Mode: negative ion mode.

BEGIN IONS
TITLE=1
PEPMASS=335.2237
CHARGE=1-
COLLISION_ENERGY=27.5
317.2130 100 C20H29O3- (loss of H2O)
335.2236 37 C20H31O4- precursor
318.2165 14
213.1493 12 C12H21O3-
235.1347 10 C14H19O3-
253.1452 6 C14H21O4- (loss of C6H10)
123.0444 4
137.0963 4
273.2229 4
59.0125 4
165.1283 3
96.9593 3
153.1275 2
191.1439 2
163.1121 2
254.1478 2
71.0125 2
121.0652 2
END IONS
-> Ion C20H31O4-, likely [M-H]- of C20H32O4; structure open. Estimated probability 0.96.
Ranked candidates for C20H32O4 [M-H]-: PGB1, CCCCCC(O)C=CC1=C(CCCCCCC(=O)O)C(=O)CC1 (9%); other (91%)

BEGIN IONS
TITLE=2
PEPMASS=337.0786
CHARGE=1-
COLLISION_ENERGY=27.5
337.0786 100 C12H17O11- precursor
174.0166 29 C6H6O6-•
277.0571 26 C10H13O9- (loss of C2H4O2)
113.9951 23
157.0138 19 C6H5O5-
71.0128 13
115.0030 12 C4H3O4-
85.0284 11
113.0236 11
127.0029 11
99.0079 11
59.0126 10
89.0235 9
87.0078 7
111.0079 5
68.9972 5
129.0190 5 C5H5O4-
101.0235 4
END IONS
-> Putatively ascorbyl glucoside (C12H18O11, [M-H]-): O=C1OC(C(O)CO)C(O)=C1OC1OC(CO)C(O)C(O)C1O No standard was run, so an isomer is possible.

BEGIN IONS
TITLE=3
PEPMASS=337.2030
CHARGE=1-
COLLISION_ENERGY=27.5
319.1920 100 C19H27O4- (loss of H2O)
337.2029 51 C19H29O5- precursor
107.0494 44
287.1661 39 C18H23O3- (loss of CH6O2)
305.1767 34 C18H25O4- (loss of CH4O)
243.1758 32 C17H23O- (loss of C2H6O4)
153.0915 30 C9H13O2-
125.0964 23
135.0809 22 C9H11O-
191.1077 19 C12H15O2-
185.1179 19 C10H17O3-
123.0444 16 C7H7O2-
125.0600 16
322.1796 15 C18H26O5-•
59.0127 11
137.0603 10 C8H9O2-
320.1952 9
176.0839 9
END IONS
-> Ion C19H29O5-, likely [M-H]- of C19H30O5; structure open. Likely class: Fatty Acyls. Estimated probability 1.00.

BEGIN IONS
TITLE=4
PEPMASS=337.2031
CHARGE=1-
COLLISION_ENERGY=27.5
319.1925 100 C19H27O4- (loss of H2O)
337.2025 43 C19H29O5- precursor
107.0495 42
287.1662 36 C18H23O3- (loss of CH6O2)
305.1765 35 C18H25O4- (loss of CH4O)
243.1755 30 C17H23O- (loss of C2H6O4)
153.0916 24 C9H13O2-
125.0966 24 C8H13O-
135.0809 22 C9H11O-
185.1180 20 C10H17O3-
125.0601 17
322.1795 17 C18H26O5-•
123.0443 16
191.1077 15 C12H15O2-
320.1960 11
59.0127 10
137.0601 10
95.0494 8
END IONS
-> Ion C19H29O5-, likely [M-H]- of C19H30O5; structure open. Likely class: Fatty Acyls. Estimated probability 1.00.

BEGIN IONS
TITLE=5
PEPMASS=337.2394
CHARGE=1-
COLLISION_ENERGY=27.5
225.1497 100 C13H21O3-
337.2396 58 C20H33O4- precursor
111.0807 29
319.2282 25 C20H31O3- (loss of H2O)
59.0126 17
291.1978 14 C18H27O3- (loss of C2H6O)
239.1657 13 C14H23O3- (loss of C6H10O)
309.2085 11 C18H29O4- (loss of C2H4)
197.1548 8 C12H21O2-
291.2339 8 C19H31O2- (loss of CH2O2)
226.1528 7
69.9040 6
255.1608 5 C14H23O4- (loss of C6H10)
227.1653 4 C13H23O3-
293.2125 4 C18H29O3- (loss of C2H4O)
207.1394 4
97.0285 4
320.2317 4
END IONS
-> Composition C20H33O4-; not identified further. Estimated probability 1.00.

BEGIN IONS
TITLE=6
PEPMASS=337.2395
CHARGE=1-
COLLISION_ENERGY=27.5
225.1498 100 C13H21O3-
337.2395 52 C20H33O4- precursor
111.0808 32
319.2287 20 C20H31O3- (loss of H2O)
59.0127 12
239.1655 11 C14H23O3- (loss of C6H10O)
197.1546 9 C12H21O2-
226.1530 7
227.1665 5 C13H23O3-
291.2338 4
255.1610 3
209.1551 3
293.2130 3
78.9579 2
211.1705 2
127.0756 2
301.2181 2
109.0651 2
END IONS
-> Composition C20H33O4-; not identified further. Estimated probability 1.00.

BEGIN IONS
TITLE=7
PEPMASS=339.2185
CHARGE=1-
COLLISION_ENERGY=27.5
209.1182 100 C12H17O3-
307.1924 84 C18H27O4- (loss of CH4O)
289.1821 48 C18H25O3- (loss of CH6O2)
181.1232 34 C11H17O2-
59.0127 33
165.1279 30 C11H17O-
245.1917 20 C17H25O- (loss of C2H6O4)
339.2183 20 C19H31O5- precursor
97.0648 20
151.1121 19
191.1078 17 C12H15O2-
163.1127 16 C11H15O-
179.1074 13 C11H15O2-
185.1184 13 C10H17O3-
71.0127 12
111.0807 10
57.0334 8
308.1956 8
END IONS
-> Ion C19H31O5-, likely [M-H]- of C19H32O5; structure open. Estimated probability 0.95.

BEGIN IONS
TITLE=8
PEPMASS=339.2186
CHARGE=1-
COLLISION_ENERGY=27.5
339.2192 100 C19H31O5- precursor
289.1815 76 C18H25O3- (loss of CH6O2)
245.1914 62 C17H25O- (loss of C2H6O4)
324.1948 56 C18H28O5-•
307.1924 51 C18H27O4- (loss of CH4O)
59.0126 46
321.2084 35 C19H29O4- (loss of H2O)
167.1073 21 C10H15O2-
163.1124 17 C11H15O-
191.1071 17
125.0961 14
209.1547 10 C13H21O2-
155.1066 9
191.1440 9 C13H19O-
290.1866 9
197.1187 8 C11H17O3-
246.1949 8
95.0487 8
END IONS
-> Ion C19H31O5-, likely [M-H]- of C19H32O5; structure open. Estimated probability 0.95.
Ranked candidates for C19H32O5 [M-H]-: CCCCCC(C=CC1C(O)CC(=O)C1CCCCC(=O)O)OC (7%); CCC=CCC(O)C=CC(=O)C(CCCCCCCC(=O)O)OC (in silico) (3%); other (90%)

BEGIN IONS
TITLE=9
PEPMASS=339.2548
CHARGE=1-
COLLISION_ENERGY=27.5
339.2549 100 C20H35O4- precursor
223.1705 10 C14H23O2-
321.2442 8 C20H33O3- (loss of H2O)
59.0127 7
163.1125 4 C11H15O-
195.1755 3 C13H23O-
211.1710 3 C13H23O2-
57.0331 1
295.2661 1
277.2550 1 C19H33O- (loss of CH2O3)
101.0232 1
211.1339 1 C12H19O3-
115.0752 1
71.0125 1
97.0652 1 C6H9O-
END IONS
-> Ion C20H35O4-, likely [M-H]- of C20H36O4; structure open. Estimated probability 0.91.

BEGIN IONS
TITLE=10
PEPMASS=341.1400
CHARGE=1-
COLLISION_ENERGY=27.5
311.0934 100 C18H15O5- (loss of C2H6)
341.1404 98 C20H21O5- precursor
326.1166 65 C19H18O5-•
283.0983 51 C17H15O4- (loss of C3H6O)
325.1089 15 C19H17O5- (loss of CH4)
255.1031 11 C16H15O3- (loss of C4H6O2)
312.0971 10
238.0638 8
327.1203 7
59.0127 6
224.0480 6
295.0982 6 C18H15O4- (loss of C2H6O)
266.0591 6
284.1018 5
89.0234 5
269.1190 5 C17H17O3- (loss of C3H4O2)
298.1215 5
71.0127 4
END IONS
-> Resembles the [M-H]- spectrum of 3-(3,4-dimethoxyphenyl)-6-hydroxy-4-methyl-2H-chromen-2-one (COc1ccc(-c2c(C)c3cc(O)ccc3oc2=O)cc1OC, m/z 311.0925); the precursor differs by +C2H6. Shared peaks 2, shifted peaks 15. That gives C20H22O5 ([M-H]-). The scaffold is a hypothesis. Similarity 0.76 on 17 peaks.

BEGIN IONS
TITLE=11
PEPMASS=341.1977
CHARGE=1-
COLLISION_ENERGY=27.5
171.1023 100 C9H15O3-
59.0127 36
127.0757 31
95.0494 30
169.0866 30 C9H13O3-
71.0127 26
225.1136 25 C12H17O4-
227.1289 24 C12H19O4-
89.0235 23
185.1179 22 C10H17O3-
207.1026 20 C12H15O3-
213.1135 20 C11H17O4-
151.1122 19
167.1074 19 C10H15O2-
115.0758 18 C6H11O2-
139.0760 17 C8H11O2-
113.0964 17
279.1973 15 C17H27O3- (loss of CH2O3)
END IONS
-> Ion C18H29O6-, likely [M-H]- of C18H30O6; structure open. Estimated probability 0.98.

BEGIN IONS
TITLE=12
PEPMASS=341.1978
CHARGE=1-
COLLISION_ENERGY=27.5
171.1023 100 C9H15O3-
209.1183 61 C12H17O3-
225.1499 33 C13H21O3-
84.0207 30
193.1231 29 C12H17O2-
97.0648 23
243.1590 16
125.0964 14
199.0975 14 C10H15O4-
211.1343 13 C12H19O3-
97.0286 11
183.1387 11 C11H19O2-
59.0126 11
305.1771 10 C18H25O4- (loss of 2 H2O)
153.0917 9 C9H13O2-
207.1025 9 C12H15O3-
71.0126 7
135.0805 7
END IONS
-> Ion C18H29O6-, likely [M-H]- of C18H30O6; structure open. Estimated probability 0.98.

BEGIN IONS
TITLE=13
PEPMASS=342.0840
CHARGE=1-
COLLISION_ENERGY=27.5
162.0193 100
109.0286 19
134.0241 17 C7H4NO2-
179.0222 11 C8H5NO4-•
180.0299 10 C8H6NO4-
153.0191 9 C7H5O4-
342.0839 7 C14H16NO9- precursor
124.0160 7
163.0229 6
59.0127 6
90.0340 5
71.0127 4
125.0236 4
137.0238 4
152.0108 3
164.0351 3
70.9813 3
118.0294 3
END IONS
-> Ion C14H16NO9-, likely [M-H]- of C14H17NO9; structure open. Estimated probability 0.96.

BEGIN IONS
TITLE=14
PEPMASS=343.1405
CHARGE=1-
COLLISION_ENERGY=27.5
181.0867 100 C10H13O3-
122.0366 7
180.0426 6
136.0524 5
182.0901 5
123.0081 4
343.1415 4 C16H23O8- precursor
137.0238 2
124.0161 2
181.0539 2
137.0603 2
138.0318 2
59.0127 2
139.0396 2
END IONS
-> Ion C16H23O8-, likely [M-H]- of C16H24O8; structure open. Estimated probability 0.99.
Ranked candidates for C16H24O8 [M-H]-: CC(O)CCc1ccc(OC2OC(CO)C(O)C(O)C2O)c(O)c1 (in silico) (9%); CC(O)CCc1ccc(O)c(OC2OC(CO)C(O)C(O)C2O)c1 (in silico) (8%); other (83%)

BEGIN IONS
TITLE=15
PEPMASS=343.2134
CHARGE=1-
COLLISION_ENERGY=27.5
171.1024 100 C9H15O3-
151.1125 41 C10H15O-
129.0914 41 C7H13O2-
141.0915 35 C8H13O2-
115.0756 29
227.1288 25 C12H19O4-
213.1134 24 C11H17O4-
325.2027 15 C18H29O5- (loss of H2O)
209.1183 14 C12H17O3-
59.0127 14
307.1924 13 C18H27O4- (loss of 2 H2O)
137.0238 11 C7H5O3-
185.1183 11 C10H17O3-
229.1450 11 C12H21O4-
172.1053 8
73.0285 8
97.0649 8
143.1069 8
END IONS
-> Composition C18H31O6-; not identified further. Likely class: Fatty Acyls. Estimated probability 1.00.

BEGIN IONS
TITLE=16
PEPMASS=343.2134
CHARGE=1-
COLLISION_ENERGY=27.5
171.1024 100 C9H15O3-
225.1498 35 C13H21O3-
141.0915 34 C8H13O2-
151.1124 34 C10H15O-
129.0914 33
193.1233 26 C12H17O2-
115.0757 25 C6H11O2-
227.1292 21 C12H19O4-
99.0807 16
307.1923 14 C18H27O4- (loss of 2 H2O)
213.1130 13 C11H17O4-
325.2032 13 C18H29O5- (loss of H2O)
185.1189 12 C10H17O3-
209.1182 11 C12H17O3-
59.0127 10
243.1597 10
96.9593 9
143.1073 8 C8H15O2-
END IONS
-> Composition C18H31O6-; not identified further. Likely class: Fatty Acyls. Estimated probability 1.00.

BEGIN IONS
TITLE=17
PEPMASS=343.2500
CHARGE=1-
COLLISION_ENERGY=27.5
343.2498 100 C19H35O5- precursor
225.1498 19 C13H21O3-
171.1024 15 C9H15O3-
193.1233 14
99.0807 7
243.1608 7 C13H23O4-
211.1338 3 C12H19O3-
125.0963 2
293.2130 2 C18H29O3- (loss of CH6O2)
226.1535 1
69.0334 1
121.1016 1 C9H13-
59.0127 1
137.0963 1
311.2235 1 C18H31O4- (loss of CH4O)
165.1281 1 C11H17O-
175.1122 1
325.2390 1 C19H33O4- (loss of H2O)
END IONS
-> Ion C19H35O5-, likely [M-H]- of C19H36O5; structure open. Likely class: Fatty Acyls. Estimated probability 1.00.
Ranked candidates for C19H36O5 [M-H]-: 9,13-dihydroxy-12-methoxyoctadec-10-enoic acid, CCCCCC(O)C(C=CC(O)CCCCCCCC(=O)O)OC (30%); 9,13-dihydroxy-10-methoxyoctadec-11-enoic acid, CCCCCC(O)C=CC(OC)C(O)CCCCCCCC(=O)O (5%); 12,13-dihydroxy-11-methoxy-9-octadecenoic acid, CCCCCC(O)C(O)C(C=CCCCCCCCC(=O)O)OC (4%); other (61%)

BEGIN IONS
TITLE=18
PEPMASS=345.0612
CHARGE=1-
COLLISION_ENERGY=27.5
345.0623 100 C17H13O8- precursor
315.0154 51
330.0387 30 C16H10O8-•
287.0204 28
259.0252 20 C13H7O6- (loss of C4H6O2)
271.0255 11
203.0349 9 C11H7O4-
243.0302 8 C13H7O5-
231.0300 6 C12H7O5-
215.0349 5 C12H7O4-
151.0032 4
316.0186 4
187.0398 3 C11H7O3-
331.0418 3
288.0235 2
199.0399 2
258.0178 2
285.0408 2
END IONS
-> Composition C17H13O8-; not identified further. Likely class: Flavonoids. Estimated probability 1.00.

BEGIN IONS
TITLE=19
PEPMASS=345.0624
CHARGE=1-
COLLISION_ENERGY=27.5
330.0388 100 C16H10O8-•
315.0153 96
345.0624 81 C17H13O8- precursor
287.0204 41
271.0254 24
259.0254 23 C13H7O6- (loss of C4H6O2)
203.0349 12 C11H7O4-
243.0301 12 C13H7O5-
215.0348 10 C12H7O4-
331.0420 9
231.0301 9 C12H7O5-
316.0186 9
151.0031 5
288.0235 4
199.0404 3
187.0397 3
171.0448 3
272.0291 2
END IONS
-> Composition C17H13O8-; not identified further. Likely class: Flavonoids. Estimated probability 1.00.

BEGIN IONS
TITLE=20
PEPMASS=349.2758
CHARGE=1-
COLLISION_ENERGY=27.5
349.2755 100 C22H37O3- precursor
122.0366 43 C7H6O2-•
135.0445 8 C8H7O2-
347.2599 4
177.0920 3 C11H13O2-
163.0760 2 C10H11O2-
149.0603 2 C9H9O2-
136.0526 2
334.2524 2
191.1076 1
123.0392 1
154.0266 1
205.1240 1
219.1393 1
233.1537 1
247.1704 1
59.0126 1
108.0208 1
END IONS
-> Ion C22H37O3-, likely [M-H]- of C22H38O3; structure open. Estimated probability 0.99.

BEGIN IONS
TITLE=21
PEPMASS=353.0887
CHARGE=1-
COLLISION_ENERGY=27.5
191.0559 100 C7H11O6- quinate
135.0445 71 C8H7O2- (*C=Cc1ccc(O)c(O)c1)
179.0347 52 C9H7O4- caffeate
353.0878 12 C16H17O9- precursor
85.0285 9
134.0367 6
93.0336 5
173.0452 4 C7H9O5- (*C1CC(O)(C(=O)O)CC(O)C1O)
161.0241 4 C9H5O3- (*C(=O)C=Cc1ccc(O)c(O)c1)
192.0593 4
180.0382 3
136.0479 3
111.0444 2
127.0395 2 C6H7O3-
87.0076 2
107.0496 2 C7H7O-
155.0343 2 C7H7O4-
59.0126 2
END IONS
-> [M-H]- of Chlorogenic Acid (C16H18O9); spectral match. O=C(C=Cc1ccc(O)c(O)c1)OC1CC(O)(C(=O)O)CC(O)C1O. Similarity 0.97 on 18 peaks.

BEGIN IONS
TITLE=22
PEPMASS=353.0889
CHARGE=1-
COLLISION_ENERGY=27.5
191.0559 100 C7H11O6-
85.0285 8
192.0595 4
93.0337 3
353.0881 3 C16H17O9- precursor
161.0240 2 C9H5O3-
135.0447 2 C8H7O2-
127.0393 2
179.0344 2
59.0127 2
173.0458 1
87.0078 1
111.0443 1
END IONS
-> Putatively Chlorogenic Acid (C16H18O9, [M-H]-): O=C(C=Cc1ccc(O)c(O)c1)OC1CC(O)(C(=O)O)CC(O)C1O Ambiguous: 1-Caffeoylquinic acid (O=C(C=Cc1ccc(O)c(O)c1)OC1(C(=O)O)CC(O)C(O)C(O)C1) fits too. Class: Organic oxygen compounds / Organooxygen compounds. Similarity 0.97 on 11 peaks.

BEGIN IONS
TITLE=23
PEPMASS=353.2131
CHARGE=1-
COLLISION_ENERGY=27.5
353.2130 100 C23H29O3- precursor
163.1124 88 C11H15O-
177.0918 70 C11H13O2-
164.1158 6
178.0953 4
END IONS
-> Ion C23H29O3-, likely [M-H]- of C23H30O3; structure open. Estimated probability 1.00.
Ranked candidates for C23H30O3 [M-H]-: Cc1cc(Cc2cc(C)cc(C(C)(C)C=O)c2O)c(O)c(C(C)(C)C)c1 (in silico) (10%); Cc1cc(C(C)(C)C)cc(Cc2cc(C(C)(C)C)cc(C=O)c2O)c1O (9%); Cc1cc(Cc2cc(C=O)cc(C(C)(C)C)c2O)c(O)c(C(C)(C)C)c1 (in silico) (4%); bis(3-tert-butyl-2-hydroxy-5-methylphenyl)methanone, Cc1cc(C(=O)c2cc(C)cc(C(C)(C)C)c2O)c(O)c(C(C)(C)C)c1 (3%); other (74%)

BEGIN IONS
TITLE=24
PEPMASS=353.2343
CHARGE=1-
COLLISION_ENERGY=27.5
335.2237 100 C20H31O4- (loss of H2O)
237.1499 71 C14H21O3-
353.2345 32 C20H33O5- precursor
213.1498 15 C12H21O3-
225.1497 14 C13H21O3-
127.0757 12
336.2266 11
317.2127 10 C20H29O3- (loss of 2 H2O)
153.0917 8 C9H13O2-
199.1337 7 C11H19O3-
59.0127 6
71.0128 5
155.1071 5 C9H15O2-
238.1533 5
266.1519 4
115.0755 4
139.0756 4
178.1000 3
END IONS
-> Ion C20H33O5-, likely [M-H]- of C20H34O5; structure open. Estimated probability 0.99.

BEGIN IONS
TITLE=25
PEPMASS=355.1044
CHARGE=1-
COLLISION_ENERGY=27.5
134.0367 100 C8H6O2-•
193.0504 97 C10H9O4-
235.0614 68 C12H11O5-
175.0396 66 C10H7O3-
295.0831 66 C14H15O7- (loss of C2H4O2)
160.0160 63
59.0127 42
191.0710 36 C11H11O3-
265.0725 33 C13H13O6- (loss of C3H6O3)
149.0604 27 C9H9O2-
176.0476 24 C10H8O3-•
71.0128 21
178.0274 14 C9H6O4-•
89.0234 12
101.0234 11
147.0447 10 C9H7O2-
355.1031 9 C16H19O9- precursor
132.0208 8
END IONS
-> Composition C16H19O9-; not identified further. Estimated probability 1.00.

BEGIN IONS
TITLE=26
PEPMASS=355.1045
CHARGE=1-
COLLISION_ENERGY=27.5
193.0504 100 C10H9O4-
134.0367 94 C8H6O2-•
235.0614 89 C12H11O5-
295.0829 87 C14H15O7- (loss of C2H4O2)
175.0397 72 C10H7O3-
160.0161 68
191.0712 47 C11H11O3-
59.0127 40
265.0722 39 C13H13O6- (loss of C3H6O3)
176.0473 35 C10H8O3-•
149.0603 25 C9H9O2-
71.0127 24
132.0209 12
89.0235 11
147.0447 11 C9H7O2-
178.0269 11 C9H6O4-•
207.0663 11 C11H11O4-
101.0236 9
END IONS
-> Composition C16H19O9-; not identified further. Likely class: Cinnamic acids and derivatives. Estimated probability 1.00.

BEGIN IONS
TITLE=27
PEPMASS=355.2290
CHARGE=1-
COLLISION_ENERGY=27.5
355.2290 100 C23H31O3- precursor
340.2051 90 C22H28O3-•
179.1075 69 C11H15O2-
177.0918 63 C11H13O2-
163.1124 52 C11H15O-
337.2182 51 C23H29O2- (loss of H2O)
298.1583 51 C19H22O3-•
135.0445 24 C8H7O2-
178.0995 21 C11H14O2-•
164.0837 14 C10H12O2-•
191.1075 13 C12H15O2-
341.2076 12
193.0867 11 C11H13O3-
161.0966 11 C11H13O-
165.0920 10 C10H13O2-
122.0366 10 C7H6O2-•
59.0127 7
149.0963 7
END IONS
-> Ion C23H31O3-, likely [M-H]- of C23H32O3; structure open. Estimated probability 0.99.

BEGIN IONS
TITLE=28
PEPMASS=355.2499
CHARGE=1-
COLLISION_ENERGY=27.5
355.2498 100 C20H35O5- precursor
213.1497 44 C12H21O3-
225.1500 37 C13H21O3-
129.0915 28 C7H13O2-
337.2398 21 C20H33O4- (loss of H2O)
141.0916 13 C8H13O2-
319.2283 11 C20H31O3- (loss of 2 H2O)
155.1074 8 C9H15O2-
59.0126 8
127.0757 6
199.1341 6 C11H19O3-
237.1498 6 C14H21O3-
73.0286 4
99.0805 2
214.1526 2
183.0117 2
226.1535 2
71.0126 2
END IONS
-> Ion C20H35O5-, likely [M-H]- of C20H36O5; structure open. Likely class: Fatty Acyls. Estimated probability 0.96.

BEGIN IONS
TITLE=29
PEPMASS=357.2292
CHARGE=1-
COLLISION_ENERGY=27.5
241.1450 100 C13H21O4-
209.1184 79 C12H17O3-
125.0965 73 C8H13O-
83.0128 43
191.1075 42 C12H15O2-
226.1212 40 C12H18O4-•
199.1338 19 C11H19O3-
223.1340 17 C13H19O3-
163.1130 17 C11H15O-
121.0288 16
81.0335 15
239.1658 14 C14H23O3-
97.0650 13
83.0493 12
239.1286 12 C13H19O4-
84.0206 9
139.1122 9 C9H15O-
289.1807 9 C18H25O3- (loss of CH8O3)
END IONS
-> Ion C19H33O6-, likely [M-H]- of C19H34O6; structure open. Estimated probability 0.94.

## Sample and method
Study organism: Macadamia ternifolia
Acquired on: Q Exactive
Dataset: Reference metabolome of Macadamia ternifolia, several tissues, redundant spectra removed
